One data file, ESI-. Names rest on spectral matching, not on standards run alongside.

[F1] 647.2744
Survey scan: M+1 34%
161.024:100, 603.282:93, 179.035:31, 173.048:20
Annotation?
C33H43O13-; most likely C33H44O13 as [M-H]-. No structure assigned. Confidence 0.96. Eluted at 5.1 min. Energy setting: 30.
Assigned peaks: 603.282: C32H43O11-; 179.035: C9H7O4-; 161.024: C9H5O3-

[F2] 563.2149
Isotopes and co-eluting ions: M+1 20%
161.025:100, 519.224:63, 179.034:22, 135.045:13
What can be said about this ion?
C28H35O12-; most likely C28H36O12 as [M-H]-. No structure assigned. Confidence 0.99. Eluted at 4.6 min. Energy setting: 30.
Assigned peaks: 519.224: C27H35O10-; 179.034: C9H7O4-; 161.025: C9H5O3-; 135.045: C8H7O2-

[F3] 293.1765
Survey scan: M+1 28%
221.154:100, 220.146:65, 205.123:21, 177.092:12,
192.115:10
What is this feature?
Level 2: 3-(3,5-Di-tert-butyl-1-hydroxy-4-oxocyclohexa-2,5-dien-1-yl)propanoic acid | C17H26O4 | [M-H]- | CC(C)(C)C1=CC(O)(CCC(=O)O)C=C(C(C)(C)C)C1=O. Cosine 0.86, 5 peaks. Eluted at 4.8 min. Energy setting: 30.
Assigned peaks: 221.154: C14H21O2-; 220.146: C14H20O2-•; 205.123: C13H17O2-; 192.115: C12H16O2-•; 177.092: C11H13O2-

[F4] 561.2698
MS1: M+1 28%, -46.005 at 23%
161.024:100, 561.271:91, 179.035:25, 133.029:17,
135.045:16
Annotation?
Composition C30H41O10-; not identified further. Likely class: Prenol lipids. Confidence 0.92. Eluted at 4.7 min. Energy setting: 30.
Assigned peaks: 561.271: C30H41O10- (precursor); 179.035: C9H7O4-; 161.024: C9H5O3-; 135.045: C8H7O2-; 133.029: C8H5O2-

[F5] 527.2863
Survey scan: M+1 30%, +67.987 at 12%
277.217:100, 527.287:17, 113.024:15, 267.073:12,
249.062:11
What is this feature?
C27H43O10-; most likely C27H44O10 as [M-H]-. No structure assigned. Confidence 0.97. Eluted at 6.4 min. Energy setting: 30.
Structure candidates for C27H44O10 [M-H]-, most likely first: CCC=CCC=CCC=CCCCCCCCC(=O)OCC(O)COC1OC(C(=O)O)C(O)C(O)C1O (in silico) 0.13; not listed 0.87
Assigned peaks: 527.287: C27H43O10- (precursor); 277.217: C18H29O2-; 267.073: C9H15O9-; 249.062: C9H13O8-; 113.024: C5H5O3-

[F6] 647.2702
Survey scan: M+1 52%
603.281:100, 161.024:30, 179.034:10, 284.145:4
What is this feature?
C33H43O13-; most likely C33H44O13 as [M-H]-. No structure assigned. Confidence 0.97. Eluted at 4.9 min. Energy setting: 30.
Assigned peaks: 603.281: C32H43O11-; 179.034: C9H7O4-; 161.024: C9H5O3-

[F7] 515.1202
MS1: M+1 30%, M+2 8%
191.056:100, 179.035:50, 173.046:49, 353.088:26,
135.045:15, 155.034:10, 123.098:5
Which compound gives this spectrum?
C25H24O12, seen as [M-H]-. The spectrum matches 3,4-di-O-caffeoylquinic acid, O=C(C=Cc1ccc(O)c(O)c1)OC1CC(O)(C(=O)O)CC(O)C1OC(=O)C=Cc1ccc(O)c(O)c1 (MSI level 2). Ambiguous: Isochlorogenic acid A (O=C(C=Cc1ccc(O)c(O)c1)OC1CC(O)(C(=O)O)CC(OC(=O)C=Cc2ccc(O)c(O)c2)C1O) fits too. (Organooxygen compounds). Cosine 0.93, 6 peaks. Eluted at 5.4 min. Energy setting: 30.
Assigned peaks: 353.088: C16H17O9-; 191.056: C7H11O6-; 179.035: C9H7O4-; 173.046: C7H9O5-; 155.034: C7H7O4-; 135.045: C8H7O2-

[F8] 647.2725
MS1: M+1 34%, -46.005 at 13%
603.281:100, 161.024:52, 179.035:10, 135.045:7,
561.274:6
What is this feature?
Composition C33H43O13-; not identified further. Confidence 0.98. Eluted at 4.8 min. Energy setting: 30.
Assigned peaks: 603.281: C32H43O11-; 179.035: C9H7O4-; 161.024: C9H5O3-; 135.045: C8H7O2-

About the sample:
Organism or sample type: Ipomoea batatas
Instrument: Shimadzu LCMS-9030
Material: leaves
Strain: Blesbok
Extract: 80% methanol
Method: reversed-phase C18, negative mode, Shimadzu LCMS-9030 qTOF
Run details: number: 4; chromatography: Reversed phase; Shim pack Velox C18 (100 x 2.1 mm, 2.7 um)
Study: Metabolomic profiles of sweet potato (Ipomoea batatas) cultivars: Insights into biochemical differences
